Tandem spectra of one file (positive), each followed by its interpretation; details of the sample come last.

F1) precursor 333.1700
strong (>30%): 171.1167 [C13H15+ (loss of C6H10O5)] 213.1272 [C15H17O+ (loss of C4H8O4)] 227.1432 [C16H19O+ (loss of C3H6O4)] 255.1382 [C17H19O2+ (loss of C2H6O3)] 269.1538 [C18H21O2+ (loss of CH2O2 + H2O)] 273.1487 [C17H21O3+ (loss of C2H4O2)] 287.1639 [C18H23O3+ (loss of CH2O2)] 315.1588 [C19H23O4+ (loss of H2O)] 333.1696 [C19H25O5+ precursor]
medium (5-30%): 119.0852 [C9H11+] 145.1010 [C11H13+ (loss of C8H12O5)] 157.1011 [C12H13+ (loss of C7H12O5)] 159.1165 [C12H15+ (loss of C7H10O5)] 183.1173 [C14H15+ (loss of C5H10O5)] 185.0958 [C13H13O+ (loss of C6H12O4)] 185.1328 [C14H17+ (loss of C5H8O5)] 187.1113 [C13H15O+ (loss of C6H10O4)] 199.1118 [C14H15O+ (loss of C5H10O4)] 199.1480 [C15H19+ (loss of C4H6O5)] 213.0910 [C14H13O2+ (loss of C5H12O3)] 241.1227 [C16H17O2+ (loss of C3H8O3)] 241.1584 [C17H21O+ (loss of C2H4O4)] 245.1529 [C16H21O2+ (loss of C3H4O3)] 259.1694 [C17H23O2+ (loss of C2H2O3)] 287.1999 297.1488 [C19H21O3+ (loss of 2 H2O)] 301.1441 [C18H21O4+ (loss of CH4O)] 315.1955
ID: The ion is C19H25O5+. (p = 1.00). tR 301 s.

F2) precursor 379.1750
strong (>30%): 213.1273 [C15H17O+ (loss of C5H10O6)] 241.1225 [C16H17O2+ (loss of C4H10O5)] 255.1383 [C17H19O2+ (loss of C3H8O5)] 259.1327 [C16H19O3+ (loss of C4H8O4)] 273.1487 [C17H21O3+ (loss of C3H6O4)] 283.1331 [C18H19O3+ (loss of C2H8O4)] 301.1434 [C18H21O4+ (loss of C2H6O3)] 315.1588 [C19H23O4+ (loss of CH2O2 + H2O)] 329.1379 [C19H21O5+ (loss of CH6O2)] 361.1642 [C20H25O6+ (loss of H2O)] 379.1738 [C20H27O7+ precursor]
medium (5-30%): 157.1010 [C12H13+] 171.1165 [C13H15+] 185.0958 [C13H13O+ (loss of C7H14O6)] 185.1320 [C14H17+ (loss of C6H10O7)] 199.1115 [C14H15O+ (loss of C6H12O6)] 217.1220 [C14H17O2+ (loss of C6H10O5)] 227.1068 [C15H15O2+ (loss of C5H12O5)] 227.1429 [C16H19O+ (loss of C4H8O6)] 231.1382 [C15H19O2+ (loss of C5H8O5)] 269.1176 [C17H17O3+ (loss of C3H10O4)] 269.1546 [C18H21O2+ (loss of C2H6O5)] 287.1275 [C17H19O4+ (loss of C3H8O3)] 319.1545 [C18H23O5+ (loss of C2H4O2)] 333.1693 [C19H25O5+ (loss of CH2O2)] 343.1537 [C20H23O5+ (loss of 2 H2O)] 347.1491 [C19H23O6+ (loss of CH4O)] 361.2022
ID: The ion is C20H27O7+. (p = 1.00). tR 302 s.

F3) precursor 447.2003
strong (>30%): 93.0699 [C7H9+] 119.0853 [C9H11+] 133.1014 [C10H13+] 135.0803 [C9H11O+] 145.1013 [C11H13+] 157.1011 [C12H13+] 159.1169 [C12H15+] 173.0959 [C12H13O+] 189.0909 [C12H13O2+] 265.1226 [C18H17O2+ (loss of C6H14O6)] 267.1370 [C18H19O2+ (loss of C6H12O6)] 281.1539 [C19H21O2+ (loss of C5H10O6)] 295.1311 309.1492 [C20H21O3+ (loss of C4H10O5)] 323.1644 [C21H23O3+ (loss of C3H8O5)] 327.1580 [C20H23O4+ (loss of C4H8O4)] 337.1433 [C21H21O4+ (loss of C3H10O4)] 351.1587 [C22H23O4+ (loss of C2H8O4)] 355.1538 [C21H23O5+ (loss of C3H8O3)] 355.1909 [C22H27O4+ (loss of C2H4O4)] 369.1686 [C22H25O5+ (loss of C2H6O3)] 369.2074 [C23H29O4+ (loss of CH2O4)] 383.1854 [C23H27O5+ (loss of CH2O2 + H2O)] 397.1651 [C23H25O6+ (loss of CH6O2)] 401.1951 [C23H29O6+ (loss of CH2O2)] 411.1790 [C24H27O6+ (loss of 2 H2O)] 415.1789 429.1838
ID: The ion is C24H31O8+. (p = 0.98). tR 303 s.

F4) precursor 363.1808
strong (>30%): 157.1011 [C12H13+] 171.1165 [C13H15+ (loss of C7H12O6)] 197.1324 [C15H17+ (loss of C5H10O6)] 225.1279 [C16H17O+ (loss of C4H10O5)] 229.1224 [C15H17O2+ (loss of C5H10O4)] 243.1381 [C16H19O2+ (loss of C4H8O4)] 257.1535 [C17H21O2+ (loss of C3H6O4)] 271.1331 [C17H19O3+ (loss of C3H8O3)] 271.1695 [C18H23O2+ (loss of C2H4O4)] 285.1485 [C18H21O3+ (loss of C2H6O3)] 299.1641 [C19H23O3+ (loss of CH2O2 + H2O)] 303.1590 [C18H23O4+ (loss of C2H4O2)] 313.1433 [C19H21O4+ (loss of CH6O2)] 317.1747 [C19H25O4+ (loss of CH2O2)] 327.1592 [C20H23O4+ (loss of 2 H2O)] 331.1540 [C19H23O5+ (loss of CH4O)] 345.1695 [C20H25O5+ (loss of H2O)] 363.1802 [C20H27O6+ precursor]
medium (5-30%): 183.1169 [C14H15+ (loss of C6H12O6)] 185.1332 [C14H17+ (loss of C6H10O6)] 187.1117 [C13H15O+ (loss of C7H12O5)] 197.0962 [C14H13O+ (loss of C6H14O5)] 199.1116 [C14H15O+ (loss of C6H12O5)] 203.1071 [C13H15O2+ (loss of C7H12O4)] 215.1077 239.1430 [C17H19O+ (loss of C3H8O5)] 243.1014 [C15H15O3+ (loss of C5H12O3)] 257.1168 [C16H17O3+ (loss of C4H10O3)]
ID: The ion is C20H27O6+. (p = 1.00). tR 304 s.

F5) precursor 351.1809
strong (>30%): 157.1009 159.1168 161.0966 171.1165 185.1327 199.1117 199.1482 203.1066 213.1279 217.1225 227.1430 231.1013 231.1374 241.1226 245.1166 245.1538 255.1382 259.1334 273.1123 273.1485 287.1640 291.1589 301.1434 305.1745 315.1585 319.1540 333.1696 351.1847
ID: Unassigned. tR 306 s.

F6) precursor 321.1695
strong (>30%): 159.1166 [C12H15+ (loss of C6H10O5)] 173.0958 [C12H13O+ (loss of C6H12O4)] 187.1115 [C13H15O+ (loss of C5H10O4)] 201.1273 [C14H17O+ (loss of C4H8O4)] 215.1069 [C14H15O2+ (loss of C4H10O3)] 215.1432 [C15H19O+ (loss of C3H6O4)] 243.1380 [C16H19O2+ (loss of C2H6O3)] 257.1534 [C17H21O2+ (loss of CH2O2 + H2O)] 261.1488 [C16H21O3+ (loss of C2H4O2)] 275.1641 [C17H23O3+ (loss of CH2O2)] 303.1590 [C18H23O4+ (loss of H2O)] 321.1695 [C18H25O5+ precursor]
medium (5-30%): 119.0853 [C9H11+] 145.1007 [C11H13+ (loss of C7H12O5)] 149.0235 [C8H5O3+ (loss of C10H20O2)] 157.1010 [C12H13+ (loss of C6H12O5)] 159.0808 [C11H11O+ (loss of C7H14O4)] 171.1168 [C13H15+ (loss of C5H10O5)] 173.1323 [C13H17+ (loss of C5H8O5)] 197.1326 [C15H17+ (loss of C3H8O5)] 201.0906 [C13H13O2+ (loss of C5H12O3)] 219.1378 [C14H19O2+ (loss of C4H6O3)] 229.1226 [C15H17O2+ (loss of C3H8O3)] 229.1580 [C16H21O+ (loss of C2H4O4)] 233.1535 [C15H21O2+ (loss of C3H4O3)] 243.1014 [C15H15O3+ (loss of C3H10O2)] 261.1121 [C15H17O4+ (loss of C3H8O)] 285.1485 [C18H21O3+ (loss of 2 H2O)]
ID: The ion is C18H25O5+. (p = 1.00). tR 306 s.

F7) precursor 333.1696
strong (>30%): 171.1167 [C13H15+ (loss of C6H10O5)] 213.1277 [C15H17O+ (loss of C4H8O4)] 227.1429 [C16H19O+ (loss of C3H6O4)] 255.1380 [C17H19O2+ (loss of C2H6O3)] 269.1539 [C18H21O2+ (loss of CH2O2 + H2O)] 273.1486 [C17H21O3+ (loss of C2H4O2)] 287.1642 [C18H23O3+ (loss of CH2O2)] 315.1588 [C19H23O4+ (loss of H2O)] 333.1695 [C19H25O5+ precursor]
medium (5-30%): 119.0858 [C9H11+] 145.1013 [C11H13+ (loss of C8H12O5)] 157.1013 [C12H13+ (loss of C7H12O5)] 159.1172 [C12H15+ (loss of C7H10O5)] 183.1170 [C14H15+ (loss of C5H10O5)] 185.0960 [C13H13O+ (loss of C6H12O4)] 185.1329 [C14H17+ (loss of C5H8O5)] 187.1122 [C13H15O+ (loss of C6H10O4)] 199.1120 [C14H15O+ (loss of C5H10O4)] 203.1062 [C13H15O2+ (loss of C6H10O3)] 213.0912 [C14H13O2+ (loss of C5H12O3)] 227.1077 [C15H15O2+ (loss of C4H10O3)] 241.1224 [C16H17O2+ (loss of C3H8O3)] 241.1579 [C17H21O+ (loss of C2H4O4)] 245.1537 [C16H21O2+ (loss of C3H4O3)] 259.1322 [C16H19O3+ (loss of C3H6O2)] 297.1483 [C19H21O3+ (loss of 2 H2O)] 301.1440 [C18H21O4+ (loss of CH4O)] 315.1956
ID: The ion is C19H25O5+. (p = 1.00). tR 307 s.

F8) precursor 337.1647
strong (>30%): 107.0855 [C8H11+] 119.0853 [C9H11+] 157.1017 [C12H13+ (loss of C6H12O6)] 159.1166 [C12H15+ (loss of C6H10O6)] 161.0962 [C11H13O+ (loss of C7H12O5)] 171.1164 [C13H15+ (loss of C5H10O6)] 173.1325 [C13H17+ (loss of C5H8O6)] 175.1121 [C12H15O+ (loss of C6H10O5)] 189.0913 [C12H13O2+ (loss of C6H12O4)] 189.1274 [C13H17O+ (loss of C5H8O5)] 199.1119 [C14H15O+ (loss of C4H10O5)] 203.1063 [C13H15O2+ (loss of C5H10O4)] 213.1272 [C15H17O+ (loss of C3H8O5)] 217.1225 [C14H17O2+ (loss of C4H8O4)] 231.1381 [C15H19O2+ (loss of C3H6O4)] 241.1226 [C16H17O2+ (loss of C2H8O4)] 245.1169 [C15H17O3+ (loss of C3H8O3)] 245.1545 [C16H21O2+ (loss of C2H4O4)] 259.1329 [C16H19O3+ (loss of C2H6O3)] 273.1483 [C17H21O3+ (loss of CH2O2 + H2O)] 277.1437 [C16H21O4+ (loss of C2H4O2)] 287.1279 [C17H19O4+ (loss of CH6O2)] 291.1590 [C17H23O4+ (loss of CH2O2)] 301.1436 [C18H21O4+ (loss of 2 H2O)] 305.1385 [C17H21O5+ (loss of CH4O)] 319.1535 [C18H23O5+ (loss of H2O)] 319.1905 337.1647 [C18H25O6+ precursor]
ID: The ion is C18H25O6+. (p = 1.00). tR 307 s.

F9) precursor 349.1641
strong (>30%): 159.1169 [C12H15+ (loss of C7H10O6)] 185.1322 [C14H17+ (loss of C5H8O6)] 225.1277 [C16H17O+ (loss of C3H8O5)] 229.1226 [C15H17O2+ (loss of C4H8O4)] 243.1381 [C16H19O2+ (loss of C3H6O4)] 271.1328 [C17H19O3+ (loss of C2H6O3)] 285.1487 [C18H21O3+ (loss of CH2O2 + H2O)] 285.1848 289.1437 [C17H21O4+ (loss of C2H4O2)] 303.1587 [C18H23O4+ (loss of CH2O2)] 317.1388 [C18H21O5+ (loss of CH4O)] 331.1537 [C19H23O5+ (loss of H2O)] 331.1909 349.1638 [C19H25O6+ precursor]
medium (5-30%): 107.0855 [C8H11+] 145.1013 [C11H13+] 157.1014 [C12H13+ (loss of C7H12O6)] 171.1168 [C13H15+ (loss of C6H10O6)] 183.1168 [C14H15+ (loss of C5H10O6)] 187.1115 [C13H15O+ (loss of C6H10O5)] 197.1325 [C15H17+ (loss of C4H8O6)] 201.1271 [C14H17O+ (loss of C5H8O5)] 215.1071 [C14H15O2+ (loss of C5H10O4)] 257.1161 [C16H17O3+ (loss of C3H8O3)] 271.1693 [C18H23O2+ (loss of CH2O4)] 299.1281 [C18H19O4+ (loss of CH6O2)] 303.1950 313.1799
ID: The ion is C19H25O6+. (p = 1.00). tR 307 s.

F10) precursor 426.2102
strong (>30%): 101.0597 [C5H9O2+] 331.1538 [C19H23O5+ (loss of C2H9NO3)] 377.1589 [C20H25O7+ (loss of CH7NO)] 391.1730 409.1872 [C21H29O8+ (loss of NH3)]
medium (5-30%): 211.1113 [C15H15O+] 215.1074 [C14H15O2+] 225.1286 229.1222 [C15H17O2+ (loss of C6H15NO6)] 243.1382 [C16H19O2+ (loss of C5H13NO6)] 253.1239 257.1179 271.1331 285.1484 [C18H21O3+ (loss of C3H11NO5)] 289.1433 [C17H21O4+ (loss of C4H11NO4)] 299.1283 [C18H19O4+ (loss of C3H13NO4)] 303.1596 [C18H23O4+ (loss of C3H9NO4)] 313.1433 [C19H21O4+ (loss of C2H11NO4)] 317.1384 [C18H21O5+ (loss of C3H11NO3)] 331.1899 [C20H27O4+ (loss of CH5NO4)] 341.1377 [C20H21O5+ (loss of CH11NO3)] 345.1698 [C20H25O5+ (loss of CH7NO3)] 349.1646 [C19H25O6+ (loss of C2H7NO2)] 359.1483 [C20H23O6+ (loss of CH9NO2)] 363.1807 [C20H27O6+ (loss of CH5NO2)] 373.1630 [C21H25O6+ (loss of 2 H2O + NH3)] 385.1617 391.2138
ID: Likely formula C21H28O8 ([M+NH4]+, ion C21H32NO8+). (p = 0.93). tR 307 s.

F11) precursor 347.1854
strong (>30%): 157.1013 [C12H13+ (loss of C8H14O5)] 269.1535 [C18H21O2+ (loss of C2H6O3)] 283.1692 [C19H23O2+ (loss of CH2O2 + H2O)] 287.1284 [C17H19O4+ (loss of C3H8O)] 287.1642 [C18H23O3+ (loss of C2H4O2)] 301.1798 [C19H25O3+ (loss of CH2O2)] 329.1743 [C20H25O4+ (loss of H2O)] 347.1854 [C20H27O5+ precursor]
medium (5-30%): 159.1166 [C12H15+ (loss of C8H12O5)] 171.1165 [C13H15+ (loss of C7H12O5)] 185.0965 [C13H13O+ (loss of C7H14O4)] 185.1324 [C14H17+ (loss of C6H10O5)] 187.1118 [C13H15O+ (loss of C7H12O4)] 199.1119 [C14H15O+ (loss of C6H12O4)] 213.1277 [C15H17O+ (loss of C5H10O4)] 223.1478 [C17H19+ (loss of C3H8O5)] 227.1062 [C15H15O2+ (loss of C5H12O3)] 227.1425 [C16H19O+ (loss of C4H8O4)] 241.1226 [C16H17O2+ (loss of C4H10O3)] 241.1592 [C17H21O+ (loss of C3H6O4)] 255.1387 [C17H19O2+ (loss of C3H8O3)] 255.1738 [C18H23O+ (loss of C2H4O4)] 269.1218 273.1490 [C17H21O3+ (loss of C3H6O2)] 301.1437 [C18H21O4+ (loss of C2H6O)] 311.1640 [C20H23O3+ (loss of 2 H2O)] 315.1586 [C19H23O4+ (loss of CH4O)] 329.1386
ID: The ion is C20H27O5+. (p = 1.00). tR 308 s.

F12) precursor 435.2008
strong (>30%): 435.2032 [C23H31O8+ precursor]
medium (5-30%): 107.0857 [C8H11+] 109.0649 [C7H9O+] 157.1011 [C12H13+] 161.0956 [C11H13O+] 183.1158 [C14H15+] 199.1108 [C14H15O+] 211.1130 229.1224 [C15H17O2+] 237.1284 [C17H17O+ (loss of C6H14O7)] 241.1229 [C16H17O2+ (loss of C7H14O6)] 255.1390 [C17H19O2+ (loss of C6H12O6)] 269.1531 [C18H21O2+ (loss of C5H10O6)] 279.1383 283.1330 [C18H19O3+ (loss of C5H12O5)] 283.1692 [C19H23O2+ (loss of C4H8O6)] 297.1483 [C19H21O3+ (loss of C4H10O5)] 311.1641 [C20H23O3+ (loss of C3H8O5)] 325.1434 [C20H21O4+ (loss of C3H10O4)] 329.1749 [C20H25O4+ (loss of C3H6O4)] 339.1592 [C21H23O4+ (loss of C2H8O4)] 343.1545 [C20H23O5+ (loss of C3H8O3)] 357.1693 [C21H25O5+ (loss of C2H6O3)] 371.1819 375.1804 [C21H27O6+ (loss of C2H4O2)] 385.1641 [C22H25O6+ (loss of CH6O2)] 403.1782 417.1863
ID: Likely formula C23H30O8 ([M+H]+, ion C23H31O8+). Likely class: Prenol lipids. (p = 0.93). tR 309 s.

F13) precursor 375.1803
strong (>30%): 375.1791 [C21H27O6+ precursor]
medium (5-30%): 145.1012 [C11H13+] 157.1014 [C12H13+] 169.1008 [C13H13+] 171.1173 [C13H15+] 183.1165 [C14H15+ (loss of C7H12O6)] 185.1324 [C14H17+ (loss of C7H10O6)] 195.1159 [C15H15+ (loss of C6H12O6)] 209.1329 [C16H17+ (loss of C5H10O6)] 223.1477 [C17H19+ (loss of C4H8O6)] 225.1283 [C16H17O+ (loss of C5H10O5)] 227.1420 [C16H19O+ (loss of C5H8O5)] 237.1276 [C17H17O+ (loss of C4H10O5)] 241.1227 [C16H17O2+ (loss of C5H10O4)] 251.1433 [C18H19O+ (loss of C3H8O5)] 255.1378 [C17H19O2+ (loss of C4H8O4)] 269.1537 [C18H21O2+ (loss of C3H6O4)] 283.1330 [C18H19O3+ (loss of C3H8O3)] 283.1692 [C19H23O2+ (loss of C2H4O4)] 297.1486 [C19H21O3+ (loss of C2H6O3)] 311.1638 [C20H23O3+ (loss of CH2O2 + H2O)] 315.1588 [C19H23O4+ (loss of C2H4O2)] 325.1431 [C20H21O4+ (loss of CH6O2)] 329.1753 [C20H25O4+ (loss of CH2O2)] 339.1588 [C21H23O4+ (loss of 2 H2O)] 343.1542 [C20H23O5+ (loss of CH4O)] 357.1692 [C21H25O5+ (loss of H2O)] 357.2071
ID: The ion is C21H27O6+. (p = 1.00). tR 310 s.

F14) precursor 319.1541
strong (>30%): 119.0855 [C9H11+] 157.1010 [C12H13+ (loss of C6H10O5)] 159.1171 [C12H15+ (loss of C6H8O5)] 171.1167 [C13H15+ (loss of C5H8O5)] 173.1329 [C13H17+ (loss of C5H6O5)] 185.1323 [C14H17+ (loss of C4H6O5)] 199.1123 [C14H15O+ (loss of C4H8O4)] 213.1273 [C15H17O+ (loss of C3H6O4)] 241.1227 [C16H17O2+ (loss of C2H6O3)] 259.1327 [C16H19O3+ (loss of C2H4O2)] 273.1487 [C17H21O3+ (loss of CH2O2)] 273.1843 287.1281 [C17H19O4+ (loss of CH4O)] 301.1434 [C18H21O4+ (loss of H2O)] 301.1800 319.1536 [C18H23O5+ precursor]
medium (5-30%): 145.1013 [C11H13+ (loss of C7H10O5)] 173.0962 [C12H13O+ (loss of C6H10O4)] 187.1115 [C13H15O+ (loss of C5H8O4)] 199.1480 [C15H19+ (loss of C3H4O5)] 217.1218 [C14H17O2+ (loss of C4H6O3)] 227.1430 [C16H19O+ (loss of C2H4O4)] 231.1377 [C15H19O2+ (loss of C3H4O3)] 245.1170 [C15H17O3+ (loss of C3H6O2)] 245.1540 [C16H21O2+ (loss of C2H2O3)] 255.1378 [C17H19O2+ (loss of CH2O2 + H2O)] 259.1689 283.1695
ID: The ion is C18H23O5+. (p = 1.00) Possibly an in-source product of F8. tR 310 s.

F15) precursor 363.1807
strong (>30%): 171.1168 [C13H15+ (loss of C7H12O6)] 197.1328 [C15H17+ (loss of C5H10O6)] 239.1434 [C17H19O+ (loss of C3H8O5)] 243.1378 [C16H19O2+ (loss of C4H8O4)] 257.1537 [C17H21O2+ (loss of C3H6O4)] 267.1384 [C18H19O2+ (loss of C2H8O4)] 271.1332 [C17H19O3+ (loss of C3H8O3)] 271.1684 [C18H23O2+ (loss of C2H4O4)] 285.1485 [C18H21O3+ (loss of C2H6O3)] 299.1641 [C19H23O3+ (loss of CH2O2 + H2O)] 303.1589 [C18H23O4+ (loss of C2H4O2)] 313.1439 [C19H21O4+ (loss of CH6O2)] 317.1748 [C19H25O4+ (loss of CH2O2)] 331.1538 [C19H23O5+ (loss of CH4O)] 345.1696 [C20H25O5+ (loss of H2O)] 363.1798 [C20H27O6+ precursor]
medium (5-30%): 107.0855 [C8H11+] 157.1009 [C12H13+] 159.1170 [C12H15+] 173.0962 [C12H13O+ (loss of C8H14O5)] 183.1166 [C14H15+ (loss of C6H12O6)] 185.1323 [C14H17+ (loss of C6H10O6)] 199.1118 [C14H15O+ (loss of C6H12O5)] 211.1481 [C16H19+ (loss of C4H8O6)] 215.1064 [C14H15O2+ (loss of C6H12O4)] 225.1279 [C16H17O+ (loss of C4H10O5)] 229.1229 [C15H17O2+ (loss of C5H10O4)] 327.1589 [C20H23O4+ (loss of 2 H2O)]
ID: The ion is C20H27O6+. (p = 1.00). tR 310 s.

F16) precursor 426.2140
strong (>30%): 229.1227 [C15H17O2+ (loss of C6H15NO6)] 243.1379 [C16H19O2+ (loss of C5H13NO6)] 253.1239 257.1176 271.1332 281.1167 [C18H17O3+ (loss of C3H15NO5)] 285.1488 [C18H21O3+ (loss of C3H11NO5)] 289.1440 [C17H21O4+ (loss of C4H11NO4)] 299.1280 [C18H19O4+ (loss of C3H13NO4)] 303.1589 [C18H23O4+ (loss of C3H9NO4)] 313.1439 [C19H21O4+ (loss of C2H11NO4)] 317.1381 [C18H21O5+ (loss of C3H11NO3)] 331.1540 [C19H23O5+ (loss of C2H9NO3)] 335.1486 [C18H23O6+ (loss of C3H9NO2)] 345.1347 [C19H21O6+ (loss of C2H11NO2)] 345.1713 349.1646 [C19H25O6+ (loss of C2H7NO2)] 359.1483 [C20H23O6+ (loss of CH9NO2)] 359.1869 363.1804 [C20H27O6+ (loss of CH5NO2)] 373.1611 377.1588 [C20H25O7+ (loss of CH7NO)] 385.1630 391.1707 391.2129 409.1861 [C21H29O8+ (loss of NH3)]
medium (5-30%): 239.1066 317.1750 [C19H25O4+ (loss of C2H7NO4)]
ID: Likely formula C21H28O8 ([M+NH4]+, ion C21H32NO8+). (p = 0.93). tR 312 s.

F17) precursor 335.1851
strong (>30%): 119.0855 [C9H11+] 145.1010 [C11H13+ (loss of C8H14O5)] 157.1012 [C12H13+ (loss of C7H14O5)] 159.1170 [C12H15+ (loss of C7H12O5)] 171.1169 [C13H15+ (loss of C6H12O5)] 173.0959 [C12H13O+ (loss of C7H14O4)] 187.1115 [C13H15O+ (loss of C6H12O4)] 201.1275 [C14H17O+ (loss of C5H10O4)] 215.1071 [C14H15O2+ (loss of C5H12O3)] 215.1435 [C15H19O+ (loss of C4H8O4)] 229.1225 [C15H17O2+ (loss of C4H10O3)] 229.1586 [C16H21O+ (loss of C3H6O4)] 243.1382 [C16H19O2+ (loss of C3H8O3)] 257.1161 [C16H17O3+ (loss of C3H10O2)] 257.1541 [C17H21O2+ (loss of C2H6O3)] 271.1692 [C18H23O2+ (loss of CH2O2 + H2O)] 275.1290 [C16H19O4+ (loss of C3H8O)] 275.1632 [C17H23O3+ (loss of C2H4O2)] 289.1430 [C17H21O4+ (loss of C2H6O)] 289.1801 [C18H25O3+ (loss of CH2O2)] 299.1639 [C19H23O3+ (loss of 2 H2O)] 317.1376 317.1749 [C19H25O4+ (loss of H2O)] 335.1854 [C19H27O5+ precursor]
medium (5-30%): 107.0854 [C8H11+] 185.1328 [C14H17+ (loss of C5H10O5)] 211.1121 243.1018
ID: The ion is C19H27O5+. (p = 1.00). tR 313 s.

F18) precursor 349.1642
strong (>30%): 159.1168 [C12H15+ (loss of C7H10O6)] 171.1168 [C13H15+ (loss of C6H10O6)] 187.1119 [C13H15O+ (loss of C6H10O5)] 229.1224 [C15H17O2+ (loss of C4H8O4)] 243.1381 [C16H19O2+ (loss of C3H6O4)] 257.1534 [C17H21O2+ (loss of C2H4O4)] 271.1331 [C17H19O3+ (loss of C2H6O3)] 271.1692 [C18H23O2+ (loss of CH2O4)] 285.1848 289.1432 [C17H21O4+ (loss of C2H4O2)] 303.1591 [C18H23O4+ (loss of CH2O2)] 303.1960 313.1797 317.1377 [C18H21O5+ (loss of CH4O)] 331.1538 [C19H23O5+ (loss of H2O)] 331.1906 349.1635 [C19H25O6+ precursor]
medium (5-30%): 157.1012 [C12H13+ (loss of C7H12O6)] 183.1171 [C14H15+ (loss of C5H10O6)] 185.1322 [C14H17+ (loss of C5H8O6)] 197.1324 [C15H17+ (loss of C4H8O6)] 211.1117 [C15H15O+ (loss of C4H10O5)] 215.1066 [C14H15O2+ (loss of C5H10O4)] 225.1274 [C16H17O+ (loss of C3H8O5)] 227.1432 [C16H19O+ (loss of C3H6O5)] 257.1175 [C16H17O3+ (loss of C3H8O3)] 285.1489 [C18H21O3+ (loss of CH2O2 + H2O)] 299.1280 [C18H19O4+ (loss of CH6O2)]
ID: The ion is C19H25O6+. (p = 1.00). tR 314 s.

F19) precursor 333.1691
strong (>30%): 157.1012 [C12H13+ (loss of C7H12O5)] 171.1166 [C13H15+ (loss of C6H10O5)] 213.1277 [C15H17O+ (loss of C4H8O4)] 227.1433 [C16H19O+ (loss of C3H6O4)] 255.1382 [C17H19O2+ (loss of C2H6O3)] 269.1540 [C18H21O2+ (loss of CH2O2 + H2O)] 273.1488 [C17H21O3+ (loss of C2H4O2)] 287.1638 [C18H23O3+ (loss of CH2O2)] 315.1588 [C19H23O4+ (loss of H2O)] 333.1690 [C19H25O5+ precursor]
medium (5-30%): 119.0852 [C9H11+] 133.1011 [C10H13+] 145.1015 [C11H13+ (loss of C8H12O5)] 159.1173 [C12H15+ (loss of C7H10O5)] 173.1324 [C13H17+ (loss of C6H8O5)] 185.0964 [C13H13O+ (loss of C6H12O4)] 185.1322 [C14H17+ (loss of C5H8O5)] 199.1113 [C14H15O+ (loss of C5H10O4)] 199.1476 [C15H19+ (loss of C4H6O5)] 227.1080 231.1376 [C15H19O2+ (loss of C4H6O3)] 241.1220 [C16H17O2+ (loss of C3H8O3)] 245.1531 [C16H21O2+ (loss of C3H4O3)] 259.1682 [C17H23O2+ (loss of C2H2O3)] 287.2001 297.1485 [C19H21O3+ (loss of 2 H2O)] 301.1436 [C18H21O4+ (loss of CH4O)] 315.1951
ID: The ion is C19H25O5+. (p = 1.00). tR 314 s.

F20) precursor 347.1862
strong (>30%): 269.1537 [C18H21O2+ (loss of C2H6O3)] 301.1798 [C19H25O3+ (loss of CH2O2)] 329.1747 [C20H25O4+ (loss of H2O)] 347.1849 [C20H27O5+ precursor]
medium (5-30%): 107.0855 [C8H11+] 119.0857 [C9H11+] 157.1011 [C12H13+ (loss of C8H14O5)] 159.1171 [C12H15+ (loss of C8H12O5)] 171.1165 [C13H15+ (loss of C7H12O5)] 183.1170 [C14H15+ (loss of C6H12O5)] 185.1324 [C14H17+ (loss of C6H10O5)] 199.1115 [C14H15O+ (loss of C6H12O4)] 199.1483 [C15H19+ (loss of C5H8O5)] 213.1279 [C15H17O+ (loss of C5H10O4)] 227.1072 [C15H15O2+ (loss of C5H12O3)] 227.1421 [C16H19O+ (loss of C4H8O4)] 241.1216 [C16H17O2+ (loss of C4H10O3)] 241.1588 [C17H21O+ (loss of C3H6O4)] 255.1377 [C17H19O2+ (loss of C3H8O3)] 269.1193 273.1483 [C17H21O3+ (loss of C3H6O2)] 283.1691 [C19H23O2+ (loss of CH2O2 + H2O)] 287.1278 [C17H19O4+ (loss of C3H8O)] 287.1639 [C18H23O3+ (loss of C2H4O2)] 311.1638 [C20H23O3+ (loss of 2 H2O)] 315.1223 315.1593 [C19H23O4+ (loss of CH4O)] 329.1382
ID: The ion is C20H27O5+. (p = 1.00). tR 315 s.

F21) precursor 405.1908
strong (>30%): 405.1900 [C22H29O7+ precursor]
medium (5-30%): 107.0855 [C8H11+] 119.0853 [C9H11+] 121.1006 [C9H13+] 133.1008 [C10H13+] 157.1009 [C12H13+] 169.1014 [C13H13+] 183.1166 [C14H15+] 211.1121 [C15H15O+ (loss of C7H14O6)] 225.1273 [C16H17O+ (loss of C6H12O6)] 243.1378 [C16H19O2+ (loss of C6H10O5)] 253.1226 [C17H17O2+ (loss of C5H12O5)] 253.1589 [C18H21O+ (loss of C4H8O6)] 267.1378 [C18H19O2+ (loss of C4H10O5)] 271.1330 [C17H19O3+ (loss of C5H10O4)] 281.1541 [C19H21O2+ (loss of C3H8O5)] 285.1483 [C18H21O3+ (loss of C4H8O4)] 295.1330 [C19H19O3+ (loss of C3H10O4)] 299.1639 [C19H23O3+ (loss of C3H6O4)] 309.1483 [C20H21O3+ (loss of C2H8O4)] 313.1434 [C19H21O4+ (loss of C3H8O3)] 327.1592 [C20H23O4+ (loss of C2H6O3)] 341.1742 [C21H25O4+ (loss of CH2O2 + H2O)] 345.1703 [C20H25O5+ (loss of C2H4O2)] 355.1520 359.1852 [C21H27O5+ (loss of CH2O2)] 373.1646 [C21H25O6+ (loss of CH4O)] 387.1776
ID: The ion is C22H29O7+. (p = 1.00). tR 315 s.

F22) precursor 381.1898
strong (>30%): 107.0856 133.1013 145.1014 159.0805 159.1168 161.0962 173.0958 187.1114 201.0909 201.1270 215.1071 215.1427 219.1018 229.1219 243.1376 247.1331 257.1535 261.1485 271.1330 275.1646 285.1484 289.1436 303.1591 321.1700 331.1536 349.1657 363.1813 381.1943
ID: Unassigned. tR 315 s.

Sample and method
Source given for the study: environmental samples
Instrument: Q Exactive
Extract: solid phase extraction (PPL), methanol
Method: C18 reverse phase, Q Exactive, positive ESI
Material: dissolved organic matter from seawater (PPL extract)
Data set: Lab ETNP 2017 and 2018
